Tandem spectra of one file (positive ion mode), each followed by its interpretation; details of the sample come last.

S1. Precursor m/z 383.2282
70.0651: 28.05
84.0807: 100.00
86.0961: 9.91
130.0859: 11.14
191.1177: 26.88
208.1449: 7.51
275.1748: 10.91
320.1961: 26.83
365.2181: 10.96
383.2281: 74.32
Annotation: Likely formula C18H30N4O5 ([M+H]+, ion C18H31N4O5+). Confidence 0.84. RT 3.1 min.
Annotated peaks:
  70.0651: C4H8N+
  84.0807: C5H10N+
  86.0961: C5H12N+
  130.0859: C6H12NO2+
  191.1177: C11H15N2O+
  208.1449: C11H18N3O+
  275.1748: C16H23N2O2+
  320.1961: C17H26N3O3+
  365.2181: C18H29N4O4+
  383.2281: C18H31N4O5+ (precursor)

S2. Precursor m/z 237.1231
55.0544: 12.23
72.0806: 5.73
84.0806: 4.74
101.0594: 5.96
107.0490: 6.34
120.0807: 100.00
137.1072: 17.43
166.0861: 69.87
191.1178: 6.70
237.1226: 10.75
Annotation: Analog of Glycyl-L-phenylalanine (NCC(=O)NC(Cc1ccccc1)C(=O)O); mass difference +14.0157, +CH2. So [M+H]+ of C12H16N2O3. The formula is firmer than the structure. RT 3.1 min.
Annotated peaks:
  55.0544: C4H7+
  72.0806: C4H10N+
  84.0806: C5H10N+
  101.0594: C5H9O2+
  107.0490: C7H7O+
  120.0807: C8H10N+
  166.0861: C9H12NO2+
  191.1178: C11H15N2O+
  237.1226: C12H17N2O3+ (precursor)

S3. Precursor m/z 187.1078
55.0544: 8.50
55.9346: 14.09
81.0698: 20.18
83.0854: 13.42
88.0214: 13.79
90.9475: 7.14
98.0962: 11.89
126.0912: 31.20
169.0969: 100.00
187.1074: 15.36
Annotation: Likely formula C8H14N2O3 ([M+H]+, ion C8H15N2O3+). Confidence 0.91. RT 3.1 min.
Annotated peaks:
  55.0544: C4H7+
  81.0698: C6H9+
  83.0854: C6H11+
  98.0962: C6H12N+
  126.0912: C7H12NO+
  169.0969: C8H13N2O2+
  187.1074: C8H15N2O3+ (precursor)
Candidates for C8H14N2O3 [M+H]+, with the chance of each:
  35% 4-(5-methyl-2-oxoimidazolidin-4-yl)butanoic acid, CC1NC(=O)NC1CCCC(=O)O
  4% 5-(2-oxoimidazolidin-4-yl)pentanoic acid, O=C(O)CCCCC1CNC(=O)N1
  61% none of these

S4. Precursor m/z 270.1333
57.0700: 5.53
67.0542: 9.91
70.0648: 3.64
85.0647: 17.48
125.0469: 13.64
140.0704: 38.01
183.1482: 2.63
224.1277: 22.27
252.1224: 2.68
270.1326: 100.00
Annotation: Likely formula C13H19NO5 ([M+H]+, ion C13H20NO5+). Confidence 0.92. RT 3.2 min.
Annotated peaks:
  57.0700: C4H9+
  67.0542: C5H7+
  70.0648: C4H8N+
  85.0647: C5H9O+
  125.0469: C6H7NO2+•
  140.0704: C7H10NO2+
  224.1277: C12H18NO3+
  252.1224: C13H18NO4+
  270.1326: C13H20NO5+ (precursor)

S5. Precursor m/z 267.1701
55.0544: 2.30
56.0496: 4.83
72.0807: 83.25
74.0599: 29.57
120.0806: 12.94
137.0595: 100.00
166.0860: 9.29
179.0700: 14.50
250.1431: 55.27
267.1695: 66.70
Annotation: Composition C14H23N2O3+; not identified further. Confidence 1.00. RT 3.2 min.
Annotated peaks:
  56.0496: C3H6N+
  72.0807: C4H10N+
  74.0599: C3H8NO+
  120.0806: C8H10N+
  137.0595: C8H9O2+
  166.0860: C9H12NO2+
  179.0700: C10H11O3+
  250.1431: C14H20NO3+
  267.1695: C14H23N2O3+ (precursor)

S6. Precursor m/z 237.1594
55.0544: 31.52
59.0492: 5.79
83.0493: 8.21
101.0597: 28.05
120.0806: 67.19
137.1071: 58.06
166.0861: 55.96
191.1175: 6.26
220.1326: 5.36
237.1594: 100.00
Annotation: Best ion formula, uncertain: C13H21N2O2+. Confidence 0.78. RT 3.2 min.
Annotated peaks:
  55.0544: C4H7+
  59.0492: C3H7O+
  83.0493: C5H7O+
  101.0597: C5H9O2+
  120.0806: C8H10N+
  137.1071: C8H13N2+
  166.0861: C9H12NO2+
  191.1175: C11H15N2O+
  220.1326: C13H18NO2+
  237.1594: C13H21N2O2+ (precursor)

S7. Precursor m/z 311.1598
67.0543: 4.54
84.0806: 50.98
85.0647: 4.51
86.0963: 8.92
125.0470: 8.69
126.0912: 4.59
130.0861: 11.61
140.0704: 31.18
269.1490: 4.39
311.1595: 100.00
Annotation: Likely formula C15H22N2O5 ([M+H]+, ion C15H23N2O5+). Confidence 0.98. RT 3.2 min.
Annotated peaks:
  67.0543: C5H7+
  84.0806: C5H10N+
  85.0647: C5H9O+
  86.0963: C5H12N+
  125.0470: C6H7NO2+•
  126.0912: C7H12NO+
  130.0861: C6H12NO2+
  140.0704: C7H10NO2+
  269.1490: C13H21N2O4+
  311.1595: C15H23N2O5+ (precursor)
Candidates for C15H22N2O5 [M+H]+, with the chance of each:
  7% COc1cn(CCCCC(NC(C)=O)C(=O)O)c(C)cc1=O (in silico)
  3% CCc1c(O)c(=O)ccn1CCCCC(NC(C)=O)C(=O)O (in silico)
  90% none of these

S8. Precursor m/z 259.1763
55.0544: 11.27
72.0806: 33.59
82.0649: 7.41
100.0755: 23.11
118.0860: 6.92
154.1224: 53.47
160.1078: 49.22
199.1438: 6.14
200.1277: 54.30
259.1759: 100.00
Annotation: Likely formula C11H22N4O3 ([M+H]+, ion C11H23N4O3+). Confidence 0.98. RT 3.3 min.
Annotated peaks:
  55.0544: C4H7+
  72.0806: C4H10N+
  82.0649: C5H8N+
  100.0755: C5H10NO+
  118.0860: C5H12NO2+
  154.1224: C9H16NO+
  160.1078: C6H14N3O2+
  199.1438: C10H19N2O2+
  200.1277: C10H18NO3+
  259.1759: C11H23N4O3+ (precursor)
Candidates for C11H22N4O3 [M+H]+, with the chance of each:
  18% CC(C)C(NC(=O)CCCCNC(=N)N)C(=O)O (in silico)
  4% 5-[5-(diaminomethylideneamino)pentanoylamino]pentanoic acid, NC(N)=NCCCCC(=O)NCCCCC(=O)O
  78% none of these

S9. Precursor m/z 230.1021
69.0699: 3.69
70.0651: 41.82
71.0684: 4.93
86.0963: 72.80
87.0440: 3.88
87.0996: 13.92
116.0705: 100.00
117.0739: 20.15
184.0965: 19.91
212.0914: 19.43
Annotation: Likely formula C10H15NO5 ([M+H]+, ion C10H16NO5+). Confidence 0.99. RT 3.3 min.
Annotated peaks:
  70.0651: C4H8N+
  86.0963: C5H12N+
  116.0705: C5H10NO2+
  184.0965: C9H14NO3+
  212.0914: C10H14NO4+
Candidates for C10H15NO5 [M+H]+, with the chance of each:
  16% 1-(4-carboxybutanoyl)pyrrolidine-2-carboxylic acid, O=C(O)CCCC(=O)N1CCCC1C(=O)O
  16% CC(CC(=O)O)C(=O)N1CCCC1C(=O)O
  16% 1-[(3R)-3-carboxybutanoyl]pyrrolidine-2-carboxylic acid, CC(CC(=O)N1CCCC1C(=O)O)C(=O)O
  52% none of these

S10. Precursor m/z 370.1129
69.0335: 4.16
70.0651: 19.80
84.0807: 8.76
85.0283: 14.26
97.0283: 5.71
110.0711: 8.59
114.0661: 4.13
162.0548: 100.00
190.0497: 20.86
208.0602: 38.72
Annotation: Composition C16H20NO9+; not identified further. Confidence 1.00. RT 3.3 min.
Annotated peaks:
  69.0335: C4H5O+
  70.0651: C4H8N+
  84.0807: C5H10N+
  85.0283: C4H5O2+
  97.0283: C5H5O2+
  162.0548: C9H8NO2+
  190.0497: C10H8NO3+
  208.0602: C10H10NO4+

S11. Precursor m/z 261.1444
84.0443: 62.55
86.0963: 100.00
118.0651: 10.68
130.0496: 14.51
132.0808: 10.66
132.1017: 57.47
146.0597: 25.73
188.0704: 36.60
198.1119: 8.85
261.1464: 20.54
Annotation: Formula C11H20N2O5, ion [M+H]+. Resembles gamma-Glutamylleucine (C(CC(C)C)(N=C(O)CCC(N)C(=O)O)C(=O)O) but not peak for peak; possibly an isomer. RT 3.4 min.
Annotated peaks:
  84.0443: C4H6NO+
  86.0963: C5H12N+
  130.0496: C5H8NO3+
  132.1017: C6H14NO2+
  198.1119: C10H16NO3+
  261.1464: C11H21N2O5+ (precursor)

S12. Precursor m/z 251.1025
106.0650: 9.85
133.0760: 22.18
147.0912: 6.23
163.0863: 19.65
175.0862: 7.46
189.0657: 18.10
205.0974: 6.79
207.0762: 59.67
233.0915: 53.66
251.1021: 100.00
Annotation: Composition C12H15N2O4+; not identified further. Confidence 1.00. RT 3.4 min.
Annotated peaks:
  106.0650: C7H8N+
  133.0760: C8H9N2+
  147.0912: C9H11N2+
  163.0863: C9H11N2O+
  175.0862: C10H11N2O+
  189.0657: C10H9N2O2+
  205.0974: C11H13N2O2+
  207.0762: C10H11N2O3+
  233.0915: C12H13N2O3+
  251.1021: C12H15N2O4+ (precursor)

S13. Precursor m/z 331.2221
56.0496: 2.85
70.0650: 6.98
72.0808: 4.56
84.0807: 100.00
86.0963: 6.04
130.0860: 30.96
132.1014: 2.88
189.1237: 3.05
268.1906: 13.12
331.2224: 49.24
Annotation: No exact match. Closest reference: Lys-C8:0, CCCCCCCC(=O)NC(CCCCN)C(=O)O ([M+H]+ 273.2173), shifted by +58.0055 (+C2H2O2). Ion C16H31N2O5+, neutral C16H30N2O5. Treat the relationship as a lead only. RT 3.4 min.
Annotated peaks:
  70.0650: C4H8N+
  72.0808: C4H10N+
  84.0807: C5H10N+
  86.0963: C5H12N+
  130.0860: C6H12NO2+
  268.1906: C15H26NO3+
  331.2224: C16H31N2O5+ (precursor)

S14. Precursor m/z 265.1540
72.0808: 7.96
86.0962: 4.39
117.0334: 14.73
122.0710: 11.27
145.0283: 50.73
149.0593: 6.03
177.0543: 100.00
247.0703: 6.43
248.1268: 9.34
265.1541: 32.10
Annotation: Feruloylputrescine, C14H20N2O3, [M+H]+, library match (level 2). SMILES COc1cc(C=CC(=O)NCCCCN)ccc1O. RT 3.4 min.
Annotated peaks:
  72.0808: C4H10N+ (piece *CCCCN)
  117.0334: C8H5O+
  145.0283: C9H5O2+
  149.0593: C9H9O2+ (piece *C=Cc1ccc(O)c(OC)c1)
  177.0543: C10H9O3+ feruloyl acylium
  248.1268: C14H18NO3+
  265.1541: C14H21N2O3+ (precursor)

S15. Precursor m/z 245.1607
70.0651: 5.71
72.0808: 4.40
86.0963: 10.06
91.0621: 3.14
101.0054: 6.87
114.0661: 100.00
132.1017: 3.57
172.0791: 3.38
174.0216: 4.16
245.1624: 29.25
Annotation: Likely formula C10H20N4O3 ([M+H]+, ion C10H21N4O3+). Likely class: Carboxylic acids and derivatives. Confidence 0.96. RT 3.4 min.
Annotated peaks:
  70.0651: C4H8N+
  72.0808: C4H10N+
  86.0963: C5H12N+
  114.0661: C4H8N3O+
  245.1624: C10H21N4O3+ (precursor)
Candidates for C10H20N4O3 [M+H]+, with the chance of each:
  11% CCC(C)C(NC(=O)CN(C)C(=N)N)C(=O)O
  10% CC(C)CC(NC(=O)CN(C)C(=N)N)C(=O)O
  79% none of these

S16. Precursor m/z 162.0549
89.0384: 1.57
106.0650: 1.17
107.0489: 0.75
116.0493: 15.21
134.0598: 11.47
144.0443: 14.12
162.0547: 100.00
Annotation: Composition C9H8NO2+; not identified further. Confidence 1.00. RT 3.4 min.
Annotated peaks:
  89.0384: C7H5+
  106.0650: C7H8N+
  107.0489: C7H7O+
  116.0493: C8H6N+
  134.0598: C8H8NO+
  144.0443: C9H6NO+
  162.0547: C9H8NO2+ (precursor)

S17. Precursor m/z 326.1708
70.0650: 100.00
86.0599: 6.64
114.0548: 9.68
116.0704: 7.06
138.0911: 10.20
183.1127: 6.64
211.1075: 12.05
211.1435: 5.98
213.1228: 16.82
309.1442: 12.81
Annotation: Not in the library, but it fragments like Val-pro-pro (CC(C)C(N)C(=O)N1CCCC1C(=O)N1CCCC1C(=O)O) offset by +13.9793 = +O -H2. Ion C15H24N3O5+, neutral C15H23N3O5. Most simply CH2 oxidized to a carbonyl, position undetermined. The formula is firmer than the structure. RT 3.4 min.
Annotated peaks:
  70.0650: C4H8N+
  86.0599: C4H8NO+
  116.0704: C5H10NO2+
  183.1127: C9H15N2O2+
  213.1228: C10H17N2O3+

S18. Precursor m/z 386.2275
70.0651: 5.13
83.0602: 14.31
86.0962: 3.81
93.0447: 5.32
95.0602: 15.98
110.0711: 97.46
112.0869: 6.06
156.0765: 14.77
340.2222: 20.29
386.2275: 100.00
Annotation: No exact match. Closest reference: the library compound, CCCCCC(C)NC(Cc1cnc[nH]1)C(=O)O ([M+H]+ 254.1863), shifted by +132.0423 (+C5H8O4). That gives C18H31N3O6 ([M+H]+). The link is tentative. RT 3.4 min.
Annotated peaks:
  83.0602: C4H7N2+
  93.0447: C5H5N2+
  95.0602: C5H7N2+
  110.0711: C5H8N3+
  112.0869: C5H10N3+
  156.0765: C6H10N3O2+
  340.2222: C17H30N3O4+
  386.2275: C18H32N3O6+ (precursor)

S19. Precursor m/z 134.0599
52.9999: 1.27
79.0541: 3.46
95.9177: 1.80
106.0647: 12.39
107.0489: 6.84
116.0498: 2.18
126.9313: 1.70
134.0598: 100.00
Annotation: Composition C8H8NO+; not identified further. Confidence 1.00. RT 3.4 min.
Annotated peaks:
  79.0541: C6H7+
  106.0647: C7H8N+
  107.0489: C7H7O+
  116.0498: C8H6N+
  134.0598: C8H8NO+ (precursor)

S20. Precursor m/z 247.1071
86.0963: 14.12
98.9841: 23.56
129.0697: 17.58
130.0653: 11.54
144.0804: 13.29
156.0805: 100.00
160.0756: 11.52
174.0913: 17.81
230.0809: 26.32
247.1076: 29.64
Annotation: Likely formula C13H14N2O3 ([M+H]+, ion C13H15N2O3+). Confidence 0.96. RT 3.4 min.
Annotated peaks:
  129.0697: C10H9+
  130.0653: C9H8N+
  144.0804: C10H10N+
  156.0805: C11H10N+
  160.0756: C10H10NO+
  174.0913: C11H12NO+
  230.0809: C13H12NO3+
  247.1076: C13H15N2O3+ (precursor)
Candidates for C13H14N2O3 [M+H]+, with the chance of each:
  30% O=C(O)C1Cc2c([nH]c3ccccc23)C(CO)N1
  4% N-Acetyltryptophan, CC(=O)NC(Cc1c[nH]c2ccccc12)C(=O)O
  66% none of these

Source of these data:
Organism or sample type: Mus musculus
Mass spectrometer: Q Exactive
Study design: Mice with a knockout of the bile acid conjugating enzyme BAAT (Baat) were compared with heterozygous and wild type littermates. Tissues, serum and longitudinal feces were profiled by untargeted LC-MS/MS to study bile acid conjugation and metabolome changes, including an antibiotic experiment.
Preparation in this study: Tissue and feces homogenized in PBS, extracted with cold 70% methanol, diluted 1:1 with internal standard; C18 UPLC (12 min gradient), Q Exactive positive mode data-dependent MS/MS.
This injection: extract: 70% methanol; material: feces
Data set: BAAT knockout mouse metabolome
Repository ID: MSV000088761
